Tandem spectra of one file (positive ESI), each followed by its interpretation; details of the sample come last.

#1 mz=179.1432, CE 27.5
# Tall
67.055 [C5H7+],81.071 [C6H9+],95.086 [C7H11+],109.102 [C8H13+]
# Medium
55.055 [C4H7+],69.071 [C5H9+],79.055 [C6H7+],93.070 [C7H9+],119.086 [C9H11+],179.143 [C12H19O+ (precursor)]
Result: The ion is C12H19O+.

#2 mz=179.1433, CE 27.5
# Tall
81.071 [C6H9+],95.086 [C7H11+],161.133 [C12H17+],179.143 [C12H19O+ (precursor)]
# Medium
67.055 [C5H7+],93.071 [C7H9+],105.070 [C8H9+],119.086 [C9H11+],133.101 [C10H13+],135.117 [C10H15+]
Result: Level 3: related to the [M+H-2H2O]+ ion of 12-Hydroxy lauric acid, O=C(O)CCCCCCCCCCCO, with -H2 (-2.0157 Da). That gives C12H19O+.

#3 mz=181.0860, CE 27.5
# Tall
181.086 [C10H13O3+ (precursor)]
# Medium
98.976,116.986,148.052 [C9H8O2+•]
# Short
91.055 [C7H7+],123.044 [C7H7O2+],137.060 [C8H9O2+],138.068 [C8H10O2+•],151.039 [C8H7O3+],166.063 [C9H10O3+•]
Result: The ion is C10H13O3+.

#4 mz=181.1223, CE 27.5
# Tall
181.122 [C11H17O2+ (precursor)]
# Medium
93.071 [C7H9+],95.086 [C7H11+],98.976,107.086 [C8H11+],121.101 [C9H13+],135.117 [C10H15+],163.112 [C11H15O+]
# Short
116.986,145.101 [C11H13+]
Result: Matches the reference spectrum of Dihydroactinidiolide. Formula C11H16O2, ion [M+H]+, structure C1CC(C)(C)C2=CC(=O)OC2(C)C1.

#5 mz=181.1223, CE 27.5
# Tall
83.050 [C5H7O+],125.060 [C7H9O2+],163.112 [C11H15O+]
# Medium
57.071 [C4H9+],95.050 [C6H7O+],97.065 [C6H9O+],107.086 [C8H11+],121.101 [C9H13+],181.122 [C11H17O2+ (precursor)]
# Short
79.055 [C6H7+]
Result: The ion is C11H17O2+.

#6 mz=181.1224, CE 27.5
# Tall
83.050 [C5H7O+],125.060 [C7H9O2+],163.112 [C11H15O+]
# Medium
57.071 [C4H9+],95.050 [C6H7O+],97.065 [C6H9O+],98.976,116.987,121.102 [C9H13+],181.123 [C11H17O2+ (precursor)]
Result: The ion is C11H17O2+.

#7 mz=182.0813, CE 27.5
# Tall
136.076 [C8H10NO+]
# Medium
91.055 [C7H7+],95.050 [C6H7O+],119.050 [C8H7O+],123.044 [C7H7O2+],147.044 [C9H7O2+],165.055 [C9H9O3+]
# Short
182.081 [C9H12NO3+ (precursor)]
Result: Putatively Tyrosine (C9H11NO3, [M+H]+): c1cc(O)ccc1CC(N)C(=O)O.

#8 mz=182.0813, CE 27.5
# Tall
136.076 [C8H10NO+]
# Medium
91.055 [C7H7+],95.050 [C6H7O+],119.049 [C8H7O+],123.044 [C7H7O2+],147.044 [C9H7O2+],165.055 [C9H9O3+]
# Short
182.081 [C9H12NO3+ (precursor)]
Result: The ion is C9H12NO3+. Class: Carboxylic acids and derivatives.

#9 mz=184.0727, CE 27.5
# Tall
86.097 [C5H12N+],125.000 [C2H6O4P+],184.074 [C5H15NO4P+ (precursor)]
# Medium
60.082 [C3H10N+ protonated trimethylamine],98.985 [H4O4P+],101.950
# Short
71.074,104.107 [C5H14NO+ choline],119.961
Result: [M]+, C5H15NO4P, C[N+](C)(C)CCOP(=O)(O)O, Phosphocholine [level 2]. Class: Organonitrogen compounds. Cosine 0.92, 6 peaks.

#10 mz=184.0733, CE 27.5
# Tall
86.097 [C5H12N+],101.950,125.000 [C2H6O4P+],184.074 [C5H15NO4P+ (precursor)]
# Medium
60.082 [C3H10N+ protonated trimethylamine],98.985 [H4O4P+],119.961,137.971
# Short
71.074,160.987
Result: C5H15NO4P, seen as [M]+; assigned to Phosphocholine, C[N+](C)(C)CCOP(=O)([O-])O.
Structure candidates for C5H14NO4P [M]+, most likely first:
  Phosphocholine, C[N+](C)(C)CCOP(=O)([O-])O (0.96)
  something else (0.04)

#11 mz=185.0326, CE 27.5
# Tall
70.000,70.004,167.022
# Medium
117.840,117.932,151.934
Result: No annotation.

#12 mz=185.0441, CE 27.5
# Tall
167.034 [C8H7O4+],185.045 [C8H9O5+ (precursor)]
# Medium
121.029 [C7H5O2+],139.039 [C7H7O3+],149.024 [C8H5O3+]
# Short
65.039 [C5H5+],93.034 [C6H5O+],111.044 [C6H7O2+],136.015,143.034
Result: C8H9O5+; most likely C8H8O5 as [M+H]+. No structure assigned.
Structure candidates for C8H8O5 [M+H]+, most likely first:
  1-(2,3,4,6-tetrahydroxyphenyl)ethanone, CC(=O)c1c(O)cc(O)c(O)c1O (0.10)
  something else (0.90)

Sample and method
Species named by the depositors: Pleuropterus multiflorus
Instrument: Q Exactive
Study: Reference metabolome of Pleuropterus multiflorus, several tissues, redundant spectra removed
